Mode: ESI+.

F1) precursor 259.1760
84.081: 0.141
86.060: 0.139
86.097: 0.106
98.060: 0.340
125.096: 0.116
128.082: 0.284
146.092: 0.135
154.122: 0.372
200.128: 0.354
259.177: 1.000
C11H23N4O3+; most likely C11H22N4O3 as [M+H]+. No structure assigned. Likely class: Carboxylic acids and derivatives. Estimated probability 0.97. Retention 153 s.
Chance of each structure for C11H22N4O3 [M+H]+: 20% CC(C)CC(NC(=O)CCCN=C(N)N)C(=O)O (in silico); 80% none of these
Peak assignments: 84.081 = C5H10N+; 86.060 = C4H8NO+; 86.097 = C5H12N+; 98.060 = C5H8NO+; 125.096 = C8H13O+; 128.082 = C5H10N3O+; 146.092 = C5H12N3O2+; 154.122 = C9H16NO+; 200.128 = C10H18NO3+; 259.177 = C11H23N4O3+ precursor

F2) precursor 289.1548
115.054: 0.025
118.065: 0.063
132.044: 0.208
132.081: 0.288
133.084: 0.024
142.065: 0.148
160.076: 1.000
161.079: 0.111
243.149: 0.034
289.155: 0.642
Best ion formula, uncertain: C16H21N2O3+. Estimated probability 0.55. Retention 242 s.
Peak assignments: 118.065 = C8H8N+; 132.044 = C8H6NO+; 132.081 = C9H10N+; 142.065 = C10H8N+; 160.076 = C10H10NO+; 289.155 = C16H21N2O3+ precursor

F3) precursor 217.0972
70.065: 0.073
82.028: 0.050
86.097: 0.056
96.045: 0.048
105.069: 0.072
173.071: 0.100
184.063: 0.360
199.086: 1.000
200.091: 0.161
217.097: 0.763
C12H13N2O2+; most likely C12H12N2O2 as [M+H]+. No structure assigned. Estimated probability 0.89. Retention 246 s.
Peak assignments: 70.065 = C4H8N+; 82.028 = C4H4NO+; 96.045 = C5H6NO+; 105.069 = C8H9+; 173.071 = C10H9N2O+; 184.063 = C11H8N2O+•; 199.086 = C12H11N2O+; 217.097 = C12H13N2O2+ precursor

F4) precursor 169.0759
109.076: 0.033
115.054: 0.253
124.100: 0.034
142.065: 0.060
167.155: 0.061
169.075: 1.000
C11H9N2+; most likely C11H8N2 as [M+H]+. No structure assigned. Estimated probability 0.95. Retention 266 s.
Chance of each structure for C11H8N2 [M+H]+: 30% Norharman, c1ccc2c(c1)[nH]c1cnccc12; 9% Carboline, c1ccc2c(c1)[nH]c1ncccc12; 5% 5-Carboline, c1ccc2c(c1)[nH]c1ccncc12; 56% none of these
Peak assignments: 115.054 = C9H7+; 142.065 = C10H8N+; 169.075 = C11H9N2+ precursor

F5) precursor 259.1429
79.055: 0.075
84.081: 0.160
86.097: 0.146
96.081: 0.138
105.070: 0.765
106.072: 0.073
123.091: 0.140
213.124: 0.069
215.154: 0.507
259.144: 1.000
The ion is C15H19N2O2+. Estimated probability 0.98. Retention 297 s.
Peak assignments: 79.055 = C6H7+; 84.081 = C5H10N+; 86.097 = C5H12N+; 96.081 = C6H10N+; 105.070 = C8H9+; 123.091 = C7H11N2+; 215.154 = C14H19N2+; 259.144 = C15H19N2O2+ precursor

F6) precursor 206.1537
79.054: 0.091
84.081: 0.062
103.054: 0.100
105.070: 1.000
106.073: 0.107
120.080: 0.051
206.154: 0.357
The ion is C13H20NO+. Estimated probability 1.00. Retention 299 s.
Peak assignments: 79.054 = C6H7+; 84.081 = C5H10N+; 103.054 = C8H7+; 105.070 = C8H9+; 120.080 = C8H10N+; 206.154 = C13H20NO+ precursor

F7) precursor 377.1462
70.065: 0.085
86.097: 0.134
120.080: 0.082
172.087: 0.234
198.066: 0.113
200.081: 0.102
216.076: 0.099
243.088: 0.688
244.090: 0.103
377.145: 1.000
[M+H]+ of C17H20N4O6. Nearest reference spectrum Riboflavin, Cc1cc2nc3c(=O)[nH]c(=O)nc-3n(CC(O)C(O)C(O)CO)c2cc1C; the fit is partial, so an isomer is as likely. Retention 300 s.
Peak assignments: 172.087 = C10H10N3+; 198.066 = C11H8N3O+; 200.081 = C11H10N3O+; 216.076 = C11H10N3O2+; 243.088 = C12H11N4O2+; 377.145 = C17H21N4O6+ precursor

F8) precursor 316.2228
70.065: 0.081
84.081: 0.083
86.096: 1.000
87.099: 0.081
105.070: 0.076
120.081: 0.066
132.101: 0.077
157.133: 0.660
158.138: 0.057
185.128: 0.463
C15H30N3O4+; most likely C15H29N3O4 as [M+H]+. No structure assigned. Estimated probability 0.98. Retention 306 s.
Chance of each structure for C15H29N3O4 [M+H]+: 8% Ala-Ile-Ile, CCC(C)C(NC(=O)C(NC(=O)C(C)N)C(C)CC)C(=O)O; 6% Ala-Ile-Leu, CCC(C)C(NC(=O)C(C)N)C(=O)NC(CC(C)C)C(=O)O; 5% Ala-Leu-Ile, CCC(C)C(NC(=O)C(CC(C)C)NC(=O)C(C)N)C(=O)O; 3% Ala-Leu-Leu, CC(C)CC(NC(=O)C(CC(C)C)NC(=O)C(C)N)C(=O)O; 78% none of these
Peak assignments: 70.065 = C4H8N+; 84.081 = C5H10N+; 86.096 = C5H12N+; 105.070 = C8H9+; 120.081 = C8H10N+; 132.101 = C6H14NO2+; 157.133 = C8H17N2O+; 185.128 = C9H17N2O2+

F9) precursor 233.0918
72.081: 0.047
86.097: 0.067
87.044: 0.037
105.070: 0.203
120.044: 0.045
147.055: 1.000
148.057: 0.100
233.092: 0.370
C12H13N2O3+; most likely C12H12N2O3 as [M+H]+. No structure assigned. Likely class: Diazanaphthalenes. Estimated probability 0.96. Retention 324 s.
Chance of each structure for C12H12N2O3 [M+H]+: 48% 4-(4-oxoquinazolin-3-yl)butanoic acid, O=C(O)CCCn1cnc2ccccc2c1=O; 7% Oxabetrinil, N#CC(=NOCC1OCCO1)c1ccccc1; 45% none of these
Peak assignments: 105.070 = C8H9+; 120.044 = C7H6NO+; 147.055 = C8H7N2O+; 233.092 = C12H13N2O3+ precursor

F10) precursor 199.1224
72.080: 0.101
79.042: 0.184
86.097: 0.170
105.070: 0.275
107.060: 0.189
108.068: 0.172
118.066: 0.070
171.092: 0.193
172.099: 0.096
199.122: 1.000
C13H15N2+; most likely C13H14N2 as [M+H]+. No structure assigned. Estimated probability 0.96. Retention 341 s.
Peak assignments: 72.080 = C4H10N+; 79.042 = C5H5N+•; 105.070 = C8H9+; 107.060 = C6H7N2+; 108.068 = C6H8N2+•; 118.066 = C8H8N+; 171.092 = C11H11N2+; 172.099 = C11H12N2+•; 199.122 = C13H15N2+ precursor

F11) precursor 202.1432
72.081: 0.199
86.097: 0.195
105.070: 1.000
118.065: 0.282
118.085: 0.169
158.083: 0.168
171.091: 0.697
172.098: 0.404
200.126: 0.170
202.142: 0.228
C10H20NO3+; most likely C10H19NO3 as [M+H]+. No structure assigned. Likely class: Carboxylic acids and derivatives. Estimated probability 0.95. Retention 342 s.
Peak assignments: 72.081 = C4H10N+; 86.097 = C5H12N+; 105.070 = C8H9+; 118.065 = C8H8N+; 118.085 = C5H12NO2+; 202.142 = C10H20NO3+ precursor

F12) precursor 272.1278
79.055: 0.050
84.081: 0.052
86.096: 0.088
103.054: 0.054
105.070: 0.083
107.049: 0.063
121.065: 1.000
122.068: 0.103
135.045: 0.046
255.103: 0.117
The ion is C16H18NO3+. Estimated probability 1.00. Retention 347 s.
Peak assignments: 79.055 = C6H7+; 84.081 = C5H10N+; 86.096 = C5H12N+; 103.054 = C8H7+; 105.070 = C8H9+; 107.049 = C7H7O+; 121.065 = C8H9O+

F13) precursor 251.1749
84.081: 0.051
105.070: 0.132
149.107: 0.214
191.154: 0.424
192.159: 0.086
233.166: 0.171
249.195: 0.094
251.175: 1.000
The ion is C14H23N2O2+. Estimated probability 1.00. Retention 361 s.
Peak assignments: 84.081 = C5H10N+; 105.070 = C8H9+; 149.107 = C9H13N2+; 191.154 = C12H19N2+; 251.175 = C14H23N2O2+ precursor

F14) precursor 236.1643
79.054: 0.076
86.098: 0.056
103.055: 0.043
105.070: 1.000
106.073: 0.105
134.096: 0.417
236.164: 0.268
C14H22NO2+; most likely C14H21NO2 as [M+H]+. No structure assigned. Estimated probability 0.95. Retention 362 s.
Chance of each structure for C14H21NO2 [M+H]+: 45% 4-methyl-2-(2-phenylethylamino)pentanoic acid, CC(C)CC(NCCc1ccccc1)C(=O)O; 9% 3-methyl-2-(2-phenylethylamino)pentanoic acid, CCC(C)C(NCCc1ccccc1)C(=O)O; 46% none of these
Peak assignments: 79.054 = C6H7+; 103.055 = C8H7+; 105.070 = C8H9+; 134.096 = C9H12N+; 236.164 = C14H22NO2+ precursor

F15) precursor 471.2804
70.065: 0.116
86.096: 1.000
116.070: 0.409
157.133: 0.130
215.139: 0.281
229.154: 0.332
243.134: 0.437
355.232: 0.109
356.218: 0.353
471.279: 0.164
C22H39N4O7+; most likely C22H38N4O7 as [M+H]+. No structure assigned. Estimated probability 0.98. Retention 368 s.
Peak assignments: 70.065 = C4H8N+; 86.096 = C5H12N+; 116.070 = C5H10NO2+; 157.133 = C8H17N2O+; 215.139 = C10H19N2O3+; 229.154 = C11H21N2O3+; 243.134 = C11H19N2O4+; 355.232 = C17H31N4O4+; 356.218 = C17H30N3O5+; 471.279 = C22H39N4O7+ precursor

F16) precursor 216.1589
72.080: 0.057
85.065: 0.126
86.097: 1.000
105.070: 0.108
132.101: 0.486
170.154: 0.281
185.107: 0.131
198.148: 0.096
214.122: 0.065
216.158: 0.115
C11H22NO3+; most likely C11H21NO3 as [M+H]+. No structure assigned. Likely class: Carboxylic acids and derivatives. Estimated probability 0.98. Retention 384 s.
Chance of each structure for C11H21NO3 [M+H]+: 5% 4-methyl-2-(3-methylbutanoylamino)pentanoic acid, CC(C)CC(=O)NC(CC(C)C)C(=O)O (in silico); 5% 4-methyl-2-(2-methylbutanoylamino)pentanoic acid, CCC(C)C(=O)NC(CC(C)C)C(=O)O; 90% none of these
Peak assignments: 72.080 = C4H10N+; 85.065 = C5H9O+; 86.097 = C5H12N+; 105.070 = C8H9+; 132.101 = C6H14NO2+; 170.154 = C10H20NO+; 198.148 = C11H20NO2+; 216.158 = C11H22NO3+ precursor

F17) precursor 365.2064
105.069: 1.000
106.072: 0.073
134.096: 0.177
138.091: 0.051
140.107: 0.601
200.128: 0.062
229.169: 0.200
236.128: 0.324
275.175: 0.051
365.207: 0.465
Level 4: C19H28N2O5 | [M+H]+. Retention 387 s.
Peak assignments: 105.069 = C8H9+; 134.096 = C9H12N+; 138.091 = C8H12NO+; 140.107 = C8H14NO+; 200.128 = C10H18NO3+; 229.169 = C15H21N2+; 236.128 = C13H18NO3+; 275.175 = C16H23N2O2+; 365.207 = C19H29N2O5+ precursor

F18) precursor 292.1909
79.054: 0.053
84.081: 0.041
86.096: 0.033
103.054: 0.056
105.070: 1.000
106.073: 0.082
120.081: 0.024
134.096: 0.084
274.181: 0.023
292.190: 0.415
The ion is C17H26NO3+. Likely class: Fatty Acyls. Estimated probability 1.00. Retention 394 s.
Peak assignments: 79.054 = C6H7+; 84.081 = C5H10N+; 103.054 = C8H7+; 105.070 = C8H9+; 134.096 = C9H12N+; 292.190 = C17H26NO3+ precursor

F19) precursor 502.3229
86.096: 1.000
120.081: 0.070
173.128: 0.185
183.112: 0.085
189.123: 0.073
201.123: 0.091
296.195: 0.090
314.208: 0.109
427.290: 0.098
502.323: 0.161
C23H44N5O7+; most likely C23H43N5O7 as [M+H]+. No structure assigned. Likely class: Polypeptides. Estimated probability 0.99. Retention 395 s.
Peak assignments: 86.096 = C5H12N+; 120.081 = C8H10N+; 173.128 = C8H17N2O2+; 183.112 = C9H15N2O2+; 189.123 = C8H17N2O3+; 201.123 = C9H17N2O3+; 314.208 = C15H28N3O4+; 427.290 = C21H39N4O5+; 502.323 = C23H44N5O7+ precursor

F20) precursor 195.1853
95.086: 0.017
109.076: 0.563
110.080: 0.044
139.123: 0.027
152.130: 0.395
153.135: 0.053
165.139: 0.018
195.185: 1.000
The ion is C12H23N2+. Likely class: Azoles. Estimated probability 1.00. Retention 398 s.
Peak assignments: 109.076 = C6H9N2+; 139.123 = C8H15N2+; 195.185 = C12H23N2+ precursor

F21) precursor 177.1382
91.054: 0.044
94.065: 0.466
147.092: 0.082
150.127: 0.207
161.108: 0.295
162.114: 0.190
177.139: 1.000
C11H17N2+; most likely C11H16N2 as [M+H]+. No structure assigned. Estimated probability 0.85. Retention 401 s.
Chance of each structure for C11H16N2 [M+H]+: 13% 2-tert-butyl-6,7-dihydro-1H-benzimidazole, CC(C)(C)c1nc2c([nH]1)CCC=C2; 87% none of these
Peak assignments: 91.054 = C7H7+; 94.065 = C6H8N+; 147.092 = C9H11N2+; 150.127 = C10H16N+; 161.108 = C10H13N2+; 177.139 = C11H17N2+ precursor

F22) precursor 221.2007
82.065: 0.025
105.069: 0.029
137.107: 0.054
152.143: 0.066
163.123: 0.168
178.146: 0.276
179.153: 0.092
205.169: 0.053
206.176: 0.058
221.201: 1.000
C14H25N2+; most likely C14H24N2 as [M+H]+. No structure assigned. Estimated probability 0.97. Retention 422 s.
Chance of each structure for C14H24N2 [M+H]+: 8% 2,5-dimethyl-3,6-bis(2-methylpropyl)pyrazine, Cc1nc(CC(C)C)c(C)nc1CC(C)C; 4% 2-methyl-3,5,6-tri(propan-2-yl)pyrazine, Cc1nc(C(C)C)c(C(C)C)nc1C(C)C; 88% none of these
Peak assignments: 82.065 = C5H8N+; 105.069 = C8H9+; 137.107 = C8H13N2+; 152.143 = C10H18N+; 163.123 = C10H15N2+; 178.146 = C11H18N2+•; 179.153 = C11H19N2+; 221.201 = C14H25N2+ precursor

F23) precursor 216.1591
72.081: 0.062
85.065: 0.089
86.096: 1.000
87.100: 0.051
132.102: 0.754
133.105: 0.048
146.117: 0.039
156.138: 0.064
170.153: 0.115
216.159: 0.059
C11H22NO3+; most likely C11H21NO3 as [M+H]+. No structure assigned. Likely class: Carboxylic acids and derivatives. Estimated probability 0.99. Retention 428 s.
Chance of each structure for C11H21NO3 [M+H]+: 5% 4-methyl-2-(3-methylbutanoylamino)pentanoic acid, CC(C)CC(=O)NC(CC(C)C)C(=O)O (in silico); 5% 4-methyl-2-(2-methylbutanoylamino)pentanoic acid, CCC(C)C(=O)NC(CC(C)C)C(=O)O; 90% none of these
Peak assignments: 72.081 = C4H10N+; 85.065 = C5H9O+; 86.096 = C5H12N+; 132.102 = C6H14NO2+; 156.138 = C9H18NO+; 170.153 = C10H20NO+; 216.159 = C11H22NO3+ precursor

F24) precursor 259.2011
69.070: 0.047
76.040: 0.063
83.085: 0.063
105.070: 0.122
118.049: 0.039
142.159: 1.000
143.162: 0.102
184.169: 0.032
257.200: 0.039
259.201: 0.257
C13H27N2O3+; most likely C13H26N2O3 as [M+H]+. No structure assigned. Likely class: Carboxylic acids and derivatives. Estimated probability 0.98. Retention 437 s.
Chance of each structure for C13H26N2O3 [M+H]+: 20% CCCCCCCCC(N)CC(=O)NCC(=O)O (in silico); 80% none of these
Peak assignments: 69.070 = C5H9+; 76.040 = C2H6NO2+; 83.085 = C6H11+; 105.070 = C8H9+; 142.159 = C9H20N+; 259.201 = C13H27N2O3+ precursor

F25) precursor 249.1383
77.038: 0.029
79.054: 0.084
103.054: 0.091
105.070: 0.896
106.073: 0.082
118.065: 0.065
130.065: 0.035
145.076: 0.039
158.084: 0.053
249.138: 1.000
The ion is C17H17N2+. Estimated probability 1.00. Retention 446 s.
Peak assignments: 79.054 = C6H7+; 103.054 = C8H7+; 105.070 = C8H9+; 118.065 = C8H8N+; 145.076 = C9H9N2+; 249.138 = C17H17N2+ precursor

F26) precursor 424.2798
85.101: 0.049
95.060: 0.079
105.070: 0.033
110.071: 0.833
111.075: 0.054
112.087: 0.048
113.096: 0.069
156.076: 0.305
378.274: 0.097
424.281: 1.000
C22H38N3O5+; most likely C22H37N3O5 as [M+H]+. No structure assigned. Likely class: Carboxylic acids and derivatives. Estimated probability 0.96. Retention 462 s.
Chance of each structure for C22H37N3O5 [M+H]+: 13% O=C(O)CCCCCCCCCCCCCCC(=O)NC(Cc1cnc[nH]1)C(=O)O (in silico); 3% CCCCCCCC(=O)OCCCCCCCC(=O)NC(Cc1cnc[nH]1)C(=O)O (in silico); 84% none of these
Peak assignments: 85.101 = C6H13+; 95.060 = C5H7N2+; 105.070 = C8H9+; 110.071 = C5H8N3+; 112.087 = C5H10N3+; 113.096 = C7H13O+; 156.076 = C6H10N3O2+; 378.274 = C21H36N3O3+; 424.281 = C22H38N3O5+ precursor

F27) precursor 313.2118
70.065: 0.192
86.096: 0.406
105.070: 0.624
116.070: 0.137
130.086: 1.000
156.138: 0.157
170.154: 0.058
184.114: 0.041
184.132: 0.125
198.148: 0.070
C16H29N2O4+; most likely C16H28N2O4 as [M+H]+. No structure assigned. Likely class: Carboxylic acids and derivatives. Estimated probability 0.99. Retention 465 s.
Peak assignments: 70.065 = C4H8N+; 86.096 = C5H12N+; 105.070 = C8H9+; 116.070 = C5H10NO2+; 130.086 = C6H12NO2+; 156.138 = C9H18NO+; 170.154 = C10H20NO+; 198.148 = C11H20NO2+

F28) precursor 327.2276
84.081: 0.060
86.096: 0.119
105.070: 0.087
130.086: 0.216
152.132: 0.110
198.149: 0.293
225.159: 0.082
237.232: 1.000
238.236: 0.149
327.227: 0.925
Level 4: C17H31N2O4+. Retention 469 s.
Peak assignments: 84.081 = C5H10N+; 86.096 = C5H12N+; 105.070 = C8H9+; 130.086 = C6H12NO2+; 198.149 = C11H20NO2+; 225.159 = C12H21N2O2+; 237.232 = C15H29N2+; 327.227 = C17H31N2O4+ precursor

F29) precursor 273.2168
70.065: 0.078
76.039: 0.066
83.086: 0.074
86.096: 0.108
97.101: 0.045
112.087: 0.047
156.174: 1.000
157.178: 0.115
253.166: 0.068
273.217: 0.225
C14H29N2O3+; most likely C14H28N2O3 as [M+H]+. No structure assigned. Likely class: Carboxylic acids and derivatives. Estimated probability 0.98. Retention 474 s.
Chance of each structure for C14H28N2O3 [M+H]+: 21% CCCCCCCCCC(N)CC(=O)NCC(=O)O (in silico); 79% none of these
Peak assignments: 70.065 = C4H8N+; 76.039 = C2H6NO2+; 83.086 = C6H11+; 86.096 = C5H12N+; 97.101 = C7H13+; 156.174 = C10H22N+; 273.217 = C14H29N2O3+ precursor

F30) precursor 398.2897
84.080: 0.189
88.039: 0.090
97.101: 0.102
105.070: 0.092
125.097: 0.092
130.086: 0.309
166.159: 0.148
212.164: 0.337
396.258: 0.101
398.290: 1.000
The ion is C22H40NO5+. Estimated probability 0.98. Retention 475 s.
Peak assignments: 84.080 = C5H10N+; 88.039 = C3H6NO2+; 97.101 = C7H13+; 105.070 = C8H9+; 125.097 = C8H13O+; 130.086 = C6H12NO2+; 166.159 = C11H20N+; 212.164 = C12H22NO2+; 398.290 = C22H40NO5+ precursor

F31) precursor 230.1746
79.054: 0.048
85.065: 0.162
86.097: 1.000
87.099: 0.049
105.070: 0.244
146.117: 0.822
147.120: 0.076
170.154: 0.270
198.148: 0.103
C12H24NO3+; most likely C12H23NO3 as [M+H]+. No structure assigned. Estimated probability 0.99. Retention 483 s.
Chance of each structure for C12H23NO3 [M+H]+: 10% methyl 4-methyl-2-(pentanoylamino)pentanoate, CCCCC(=O)NC(CC(C)C)C(=O)OC; 90% none of these
Peak assignments: 79.054 = C6H7+; 85.065 = C5H9O+; 86.097 = C5H12N+; 105.070 = C8H9+; 146.117 = C7H16NO2+; 170.154 = C10H20NO+

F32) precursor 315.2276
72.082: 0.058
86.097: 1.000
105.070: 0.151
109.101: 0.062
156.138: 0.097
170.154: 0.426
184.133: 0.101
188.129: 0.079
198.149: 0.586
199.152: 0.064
C16H31N2O4+; most likely C16H30N2O4 as [M+H]+. No structure assigned. Estimated probability 1.00. Retention 487 s.
Peak assignments: 86.097 = C5H12N+; 105.070 = C8H9+; 109.101 = C8H13+; 156.138 = C9H18NO+; 170.154 = C10H20NO+; 184.133 = C10H18NO2+; 198.149 = C11H20NO2+

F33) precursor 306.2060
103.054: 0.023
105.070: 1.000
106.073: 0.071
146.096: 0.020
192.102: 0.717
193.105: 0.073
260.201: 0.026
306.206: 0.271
C18H28NO3+; most likely C18H27NO3 as [M+H]+. No structure assigned. Likely class: Carboxylic acids and derivatives. Estimated probability 0.87. Retention 490 s.
Peak assignments: 105.070 = C8H9+; 192.102 = C11H14NO2+; 306.206 = C18H28NO3+ precursor

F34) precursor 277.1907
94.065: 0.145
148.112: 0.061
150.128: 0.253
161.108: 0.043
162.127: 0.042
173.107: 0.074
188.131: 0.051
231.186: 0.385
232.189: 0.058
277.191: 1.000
C16H25N2O2+; most likely C16H24N2O2 as [M+H]+. No structure assigned. Estimated probability 0.84. Retention 498 s.
Chance of each structure for C16H24N2O2 [M+H]+: 8% O=C(O)C1CCCC2C3CC(CN12)C1=CCCCN1C3 (in silico); 6% Cn1ccc2c1CC1(C(=O)O)CCCN1C2C(C)(C)C; 86% none of these
Peak assignments: 94.065 = C6H8N+; 148.112 = C10H14N+; 150.128 = C10H16N+; 161.108 = C10H13N2+; 162.127 = C11H16N+; 173.107 = C11H13N2+; 188.131 = C12H16N2+•; 231.186 = C15H23N2+; 277.191 = C16H25N2O2+ precursor

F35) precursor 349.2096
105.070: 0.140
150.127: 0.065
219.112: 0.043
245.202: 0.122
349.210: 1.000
C17H30N2NaO4+; most likely C17H30N2O4 as [M+Na]+. No structure assigned. This ion alone may not settle the call. Estimated probability 0.92. Retention 498 s.
Peak assignments: 105.070 = C8H9+; 150.127 = C10H16N+; 245.202 = C16H25N2+; 349.210 = C17H30N2NaO4+ precursor

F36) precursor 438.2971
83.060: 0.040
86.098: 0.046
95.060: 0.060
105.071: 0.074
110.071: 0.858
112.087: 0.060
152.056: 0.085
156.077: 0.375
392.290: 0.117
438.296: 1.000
C23H40N3O5+; most likely C23H39N3O5 as [M+H]+. No structure assigned. Likely class: Carboxylic acids and derivatives. Estimated probability 0.94. Retention 505 s.
Chance of each structure for C23H39N3O5 [M+H]+: 12% O=C(O)CCCCCCCCCCCCCCCC(=O)NC(Cc1cnc[nH]1)C(=O)O (in silico); 4% CCCCCCCCOC(=O)CCCCCCCC(=O)NC(Cc1cnc[nH]1)C(=O)O (in silico); 84% none of these
Peak assignments: 83.060 = C4H7N2+; 95.060 = C5H7N2+; 105.071 = C8H9+; 110.071 = C5H8N3+; 112.087 = C5H10N3+; 152.056 = C4H10NO5+; 156.077 = C6H10N3O2+; 392.290 = C22H38N3O3+; 438.296 = C23H40N3O5+ precursor

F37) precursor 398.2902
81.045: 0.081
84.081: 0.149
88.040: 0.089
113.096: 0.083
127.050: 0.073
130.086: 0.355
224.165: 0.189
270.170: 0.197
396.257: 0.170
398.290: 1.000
C22H40NO5+; most likely C22H39NO5 as [M+H]+. No structure assigned. Estimated probability 0.82. Retention 506 s.
Peak assignments: 84.081 = C5H10N+; 88.040 = C3H6NO2+; 113.096 = C7H13O+; 130.086 = C6H12NO2+; 224.165 = C13H22NO2+; 270.170 = C14H24NO4+; 398.290 = C22H40NO5+ precursor

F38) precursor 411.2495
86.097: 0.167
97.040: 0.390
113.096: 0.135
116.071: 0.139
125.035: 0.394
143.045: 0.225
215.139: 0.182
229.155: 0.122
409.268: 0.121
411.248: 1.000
The ion is C21H35N2O6+. Estimated probability 0.92. Retention 507 s.
Peak assignments: 86.097 = C5H12N+; 97.040 = C4H5N2O+; 113.096 = C7H13O+; 116.071 = C5H10NO2+; 125.035 = C5H5N2O2+; 143.045 = C5H7N2O3+; 215.139 = C10H19N2O3+; 229.155 = C11H21N2O3+; 411.248 = C21H35N2O6+ precursor

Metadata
Source: Pseudoalteromonas
MS platform: impact II
Preparation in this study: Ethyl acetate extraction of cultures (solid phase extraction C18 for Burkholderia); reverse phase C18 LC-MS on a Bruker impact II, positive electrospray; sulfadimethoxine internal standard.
Material: bacterial culture from coral isolate
Extract: fresh (wet) material
Tags: microbeMAAST, Burkholderia, Virbrio
